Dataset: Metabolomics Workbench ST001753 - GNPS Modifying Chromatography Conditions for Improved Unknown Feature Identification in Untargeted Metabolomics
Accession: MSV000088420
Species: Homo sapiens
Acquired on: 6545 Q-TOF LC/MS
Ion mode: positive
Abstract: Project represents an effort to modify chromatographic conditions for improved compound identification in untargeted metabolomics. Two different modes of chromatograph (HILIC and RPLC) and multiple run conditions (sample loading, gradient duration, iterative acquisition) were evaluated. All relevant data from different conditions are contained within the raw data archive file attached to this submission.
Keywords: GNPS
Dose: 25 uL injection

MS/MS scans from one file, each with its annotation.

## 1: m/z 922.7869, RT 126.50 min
97.1024   10
203.1765   10
269.2258   8 (C20H29+)
287.2318   7
313.2514   15 (C22H33O+)
339.2842   9
575.5020   35 (C37H67O4+)
599.5018   10 (C39H67O4+)
601.5153   57
623.5007   22 (C41H67O4+)
625.5148   28
626.5200   13
649.5145   14
650.5178   9
651.5363   14
876.7146   8
905.7534   27
922.7832   100 (precursor)
ID: Lipid: TG 56:7 (C59H100O6, [M+NH4]+).

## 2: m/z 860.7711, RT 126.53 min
95.0858   7 (C7H11+)
263.2376   6
491.3300   5
561.4874   88 (C36H65O4+)
562.4889   11
563.5046   100 (C36H67O4+)
564.5060   21
573.4876   19 (C37H65O4+)
574.4828   6 (C36H64NO4+)
575.5049   14
577.5162   7 (C37H69O4+)
587.5046   7 (C38H67O4+)
589.5188   47 (C38H69O4+)
590.5126   12 (C37H68NO4+)
601.5182   50 (C39H69O4+)
602.5198   11
843.7450   11 (C54H99O6+ (loss of NH3))
860.7672   62 (precursor)
ID: Level 3: TG 51:3 | C54H98O6 | [M+NH4]+.

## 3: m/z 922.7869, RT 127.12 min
95.0857   5 (C7H11+)
203.1796   12 (C15H23+)
269.2255   9 (C20H29+)
287.2375   22 (C20H31O+)
295.2435   7
313.2559   12
337.2725   9 (C21H37O3+)
339.2897   9 (C21H39O3+)
575.5016   38 (C37H67O4+)
601.5182   87 (C39H69O4+)
602.5224   12
623.5027   21 (C41H67O4+)
625.5178   43 (C41H69O4+)
626.5245   5
649.5189   28 (C43H69O4+)
905.7573   32 (C59H101O6+ (loss of NH3))
906.7583   8
922.7838   100 (precursor)
ID: triacylglycerol; TG 56:7; C59H100O6; [M+NH4]+.

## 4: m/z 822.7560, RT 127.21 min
523.4709   76 (C33H63O4+)
524.4764   6
549.4868   100 (C35H65O4+)
550.4891   13
551.5007   9 (C35H67O4+)
577.5173   68 (C37H69O4+)
578.5200   8
822.7505   18 (precursor)
ID: Level 3: TG 48:1 | C51H96O6 | [M+NH4]+.

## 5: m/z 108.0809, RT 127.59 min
41.0388   23 (C3H5+ (loss of C4H5N))
54.0348   2
62.9986   1
65.0383   21 (C5H5+ (loss of C2H5N))
67.0545   15 (C5H7+ (loss of C2H3N))
70.0639   5
79.0531   6 (C6H7+ (loss of CH3N))
80.0501   15 (C5H6N+ (loss of C2H4))
80.9432   2
81.0582   8
91.0530   6
92.0494   26 (C6H6N+ (loss of CH4))
92.0771   5
93.0552   9
93.0706   7
108.0804   100 (precursor)
ID: Composition C7H10N+; not identified further. Likely class: Pyridines and derivatives. Estimated probability 1.00.

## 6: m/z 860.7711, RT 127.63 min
69.0696   6 (C5H9+)
125.1328   4 (C9H17+)
135.1160   4 (C10H15+)
263.2367   9 (C18H31O+)
561.4866   91 (C36H65O4+)
562.4871   13
563.5018   100 (C36H67O4+)
564.5056   15
575.5021   43 (C37H67O4+)
576.5024   9
587.5026   34 (C38H67O4+)
588.5118   4
589.5179   30 (C38H69O4+)
601.5186   65 (C39H69O4+)
602.5261   9
603.5265   6
843.7393   10 (C54H99O6+ (loss of NH3))
860.7666   43 (precursor)
ID: Lipid: TG 51:3 (C54H98O6, [M+NH4]+). Sum composition; the individual chains are not resolved.

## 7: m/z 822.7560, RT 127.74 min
523.4719   72 (C33H63O4+)
524.4749   11
549.4879   100 (C35H65O4+)
550.4905   14
551.5034   14 (C35H67O4+)
577.5187   55 (C37H69O4+)
578.5214   10
822.7527   15 (precursor)
ID: triacylglycerol; TG 48:1; C51H96O6; [M+NH4]+.

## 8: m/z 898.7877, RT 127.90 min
245.2258   7 (C18H29+)
263.2373   5 (C18H31O+)
599.5024   59 (C39H67O4+)
600.5016   11
601.5176   100 (C39H69O4+)
602.5221   13
881.7599   24 (C57H101O6+ (loss of NH3))
898.7838   48 (precursor)
ID: Level 3: TG 54:5 | C57H100O6 | [M+NH4]+. Sum composition; the individual chains are not resolved.

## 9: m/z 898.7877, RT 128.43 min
263.2367   5 (C18H31O+)
599.5035   59 (C39H67O4+)
600.5066   9
601.5195   100 (C39H69O4+)
602.5214   15
881.7581   21 (C57H101O6+ (loss of NH3))
882.7599   5
898.7854   44 (precursor)
ID: triacylglycerol; TG 54:5; C57H100O6; [M+NH4]+. Sum composition; the individual chains are not resolved.

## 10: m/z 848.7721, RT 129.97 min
549.4866   100 (C35H65O4+)
550.4889   15
551.5032   6 (C35H67O4+)
575.5019   51 (C37H67O4+)
576.5063   10
577.5166   43 (C37H69O4+)
578.5204   7
603.5332   31 (C39H71O4+)
604.5364   5
848.7656   29 (precursor)
ID: Level 3: TG 50:2 | C53H98O6 | [M+NH4]+.

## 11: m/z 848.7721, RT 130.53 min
549.4882   100 (C35H65O4+)
550.4904   14
575.5033   45 (C37H67O4+)
576.5060   7
577.5188   33 (C37H69O4+)
578.5217   6
603.5344   27 (C39H71O4+)
604.5383   4
848.7693   21 (precursor)
ID: [M+NH4]+ of TG 50:2, C53H98O6 (rule-based lipid annotation).

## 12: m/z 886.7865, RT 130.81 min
69.0683   4
81.0704   6 (C6H9+)
263.2356   7 (C18H31O+)
587.5031   38 (C38H67O4+)
588.5051   7
589.5190   100 (C38H69O4+)
590.5200   14
591.5307   4
599.5051   48
600.5065   12
601.5184   29 (C39H69O4+)
615.5311   7
869.7556   16 (C56H101O6+ (loss of NH3))
870.7671   4
886.7813   64 (precursor)
ID: Lipid: TG 53:4 (C56H100O6, [M+NH4]+).

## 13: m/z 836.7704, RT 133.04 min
537.4858   100 (C34H65O4+)
538.4847   14
549.4902   18
550.4913   5
563.5037   78 (C36H67O4+)
564.5093   9
565.5132   10
577.5179   51 (C37H69O4+)
578.5186   5
591.5289   11
836.7687   22 (precursor)
ID: triacylglycerol; TG 49:1; C52H98O6; [M+NH4]+. Only the total of carbons and double bonds is known.

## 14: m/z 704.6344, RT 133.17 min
184.0733   26
185.0730   7
205.1912   8
233.2232   19
243.2130   7
257.2183   28
369.3524   100
389.7486   10
401.3854   9
465.7455   6
486.8403   14
593.3214   18
621.7493   23
658.1321   9
660.7682   23
670.5248   23
672.5808   13 (C47H76O2+•)
704.6285   30 (precursor)
ID: cholesteryl ester; CE 21:4; C48H78O2; [M+NH4]+.

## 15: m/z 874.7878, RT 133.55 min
575.5027   100 (C37H67O4+)
576.5056   19
577.5199   13 (C37H69O4+)
601.5182   11 (C39H69O4+)
603.5347   47 (C39H71O4+)
604.5389   7
874.7823   25 (precursor)
ID: triacylglycerol; TG 52:3; C55H100O6; [M+NH4]+. Only the total of carbons and double bonds is known.

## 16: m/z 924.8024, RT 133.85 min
109.0994   5
163.1472   7 (C12H19+)
245.2260   4 (C18H29+)
261.2190   5
289.2501   11
337.2740   7 (C21H37O3+)
599.5016   13 (C39H67O4+)
601.5175   68 (C39H69O4+)
602.5217   8
625.5179   84 (C41H69O4+)
626.5192   12
627.5327   70 (C41H71O4+)
628.5375   8
629.5477   10 (C41H73O4+)
889.7576   7
907.7723   37 (C59H103O6+ (loss of NH3))
908.7773   11
924.7994   100 (precursor)
ID: Level 3: TG 56:6 | C59H102O6 | [M+NH4]+.

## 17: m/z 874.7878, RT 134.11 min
575.5031   100 (C37H67O4+)
576.5049   14
603.5337   45 (C39H71O4+)
604.5361   9
874.7833   21 (precursor)
ID: Level 3: TG 52:3 | C55H100O6 | [M+NH4]+.

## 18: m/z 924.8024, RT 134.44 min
46.0645   8 (C2H8N+)
263.2348   9
289.2519   14 (C20H33O+)
339.2856   7
575.5019   11 (C37H67O4+)
597.4876   7 (C39H65O4+)
599.5031   15 (C39H67O4+)
601.5178   78 (C39H69O4+)
602.5222   9
603.5369   11 (C42H69NO+•)
625.5196   90 (C41H69O4+)
626.5261   9 (C41H70O4+•)
627.5328   70 (C41H71O4+)
628.5369   18
629.5528   13
907.7747   47 (C59H103O6+ (loss of NH3))
908.7810   9
924.8001   100 (precursor)
ID: Level 3: TG 56:6 | C59H102O6 | [M+NH4]+.

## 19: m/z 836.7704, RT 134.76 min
537.4861   73 (C34H65O4+)
538.4907   9
549.4869   10 (C35H65O4+)
551.5015   17 (C35H67O4+)
563.5017   100 (C36H67O4+)
564.5051   10
577.5177   58 (C37H69O4+)
578.5203   6
591.5330   6 (C38H71O4+)
836.7639   19 (precursor)
ID: Lipid: TG 49:1 (C52H98O6, [M+NH4]+).

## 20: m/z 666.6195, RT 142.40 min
135.1165   5 (C10H15+)
147.1158   6 (C11H15+)
161.1330   11 (C12H17+)
189.1631   4 (C14H21+)
369.3512   100 (C27H45+)
370.3564   13
ID: Lipid: CE 18:2 (C45H76O2, [M+NH4]+).

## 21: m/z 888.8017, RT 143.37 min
95.0851   9 (C7H11+)
121.1014   5 (C9H13+)
245.2268   4 (C18H29+)
265.2507   6
589.5182   100 (C38H69O4+)
590.5200   29
591.5341   73 (C38H71O4+)
592.5372   12
601.5173   71 (C39H69O4+)
602.5195   19
603.5325   14 (C39H71O4+)
871.7687   11
888.7971   46 (precursor)
ID: triacylglycerol; TG 53:3; C56H102O6; [M+NH4]+.

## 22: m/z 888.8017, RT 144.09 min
589.5155   100
590.5187   12
591.5339   31 (C38H71O4+)
601.5185   24 (C39H69O4+)
602.5209   5
603.5336   36 (C39H71O4+)
604.5317   4
888.7977   36 (precursor)
ID: [M+NH4]+ of TG 53:3, C56H102O6 (rule-based lipid annotation).

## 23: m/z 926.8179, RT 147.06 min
155.1393   12
264.2356   8
265.2516   9 (C18H33O+)
271.2401   13
289.2509   14
339.2906   11 (C24H37N+•)
599.5020   20 (C39H67O4+)
601.5151   21
602.5226   8
603.5320   44 (C39H71O4+)
604.5423   14 (C39H72O4+•)
627.5335   81 (C41H71O4+)
628.5375   23
629.5479   90 (C41H73O4+)
630.5485   14
891.7624   9
909.7911   56 (C59H105O6+ (loss of NH3))
926.8133   100 (precursor)
ID: triacylglycerol; TG 56:5; C59H104O6; [M+NH4]+. Sum composition; the individual chains are not resolved.

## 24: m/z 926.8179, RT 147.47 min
67.0542   7 (C5H7+)
289.2528   18 (C20H33O+)
339.2956   12
363.2836   6
599.5021   20 (C39H67O4+)
601.5186   22 (C39H69O4+)
603.5343   53 (C39H71O4+)
604.5403   7
627.5318   100 (C41H71O4+)
628.5364   17
629.5471   37
630.5569   11 (C41H74O4+•)
631.5554   6
788.6466   8
909.7885   45 (C59H105O6+ (loss of NH3))
910.7808   7
910.8151   6
926.8117   96 (precursor)
ID: [M+NH4]+ of TG 56:5, C59H104O6 (rule-based lipid annotation).

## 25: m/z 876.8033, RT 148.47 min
46.0652   5 (C2H8N+)
577.5184   100 (C37H69O4+)
578.5247   16
603.5355   55 (C39H71O4+)
604.5370   10
876.8027   21 (precursor)
ID: triacylglycerol; TG 52:2; C55H102O6; [M+NH4]+. Sum composition; the individual chains are not resolved.

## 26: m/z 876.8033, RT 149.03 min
577.5190   100 (C37H69O4+)
578.5225   17
603.5342   57 (C39H71O4+)
604.5373   10
876.7998   21 (precursor)
ID: Level 3: TG 52:2 | C55H102O6 | [M+NH4]+.

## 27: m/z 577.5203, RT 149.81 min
55.0545   4 (C4H7+)
57.0700   15 (C4H9+)
59.0488   6 (C3H7O+)
67.0549   8 (C5H7+)
69.0690   7 (C5H9+)
71.0860   7 (C5H11+)
81.0697   12 (C6H9+)
83.0856   10 (C6H11+)
85.1006   5 (C6H13+)
95.0848   8 (C7H11+)
109.1009   12 (C8H13+)
121.0984   4
123.1173   6 (C9H15+)
137.1298   5
239.2352   8
265.2535   3
266.2539   4
577.5176   100 (precursor)
ID: Best ion formula, uncertain: C37H69O4+.

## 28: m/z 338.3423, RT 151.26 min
43.0549   51 (C3H7+)
55.0537   33 (C4H7+)
57.0698   61 (C4H9+)
69.0702   100 (C5H9+)
71.0858   71 (C5H11+)
81.0700   61 (C6H9+)
83.0853   79 (C6H11+)
85.1012   58 (C6H13+)
97.0652   32 (C6H9O+)
97.1003   74 (C7H13+)
100.0759   49 (C5H10NO+)
109.1015   82 (C8H13+)
114.0915   56 (C6H12NO+)
121.1003   32 (C9H13+)
125.0964   41 (C8H13O+)
128.1073   26 (C7H14NO+)
135.1168   29 (C10H15+)
338.3395   19 (precursor)
ID: Level 3: C22H43NO | [M+H]+ | FA 22:1 amide or isomer. Class: fatty acid amide.

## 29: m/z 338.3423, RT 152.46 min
55.0540   38 (C4H7+)
57.0700   68 (C4H9+)
67.0539   25 (C5H7+)
69.0704   92 (C5H9+)
71.0853   30 (C5H11+)
81.0696   50 (C6H9+)
83.0855   90 (C6H11+)
85.1007   38 (C6H13+)
95.0857   48 (C7H11+)
97.1010   100 (C7H13+)
100.0756   27 (C5H10NO+)
109.0999   26
111.0800   20 (C7H11O+)
111.1171   21 (C8H15+)
121.0999   21
125.0968   30 (C8H13O+)
135.1162   39 (C10H15+)
338.3389   20 (precursor)
ID: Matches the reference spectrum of FA 22:1 amide: C22H43NO, ion [M+H]+. (fatty acid amide)

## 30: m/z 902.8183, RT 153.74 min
603.5352   100 (C39H71O4+)
604.5377   19
902.8146   19 (precursor)
ID: Lipid: TG 54:3 (C57H104O6, [M+NH4]+).

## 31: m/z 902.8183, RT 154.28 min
603.5338   100 (C39H71O4+)
604.5369   15
902.8135   18 (precursor)
ID: Lipid: TG 54:3 (C57H104O6, [M+NH4]+).
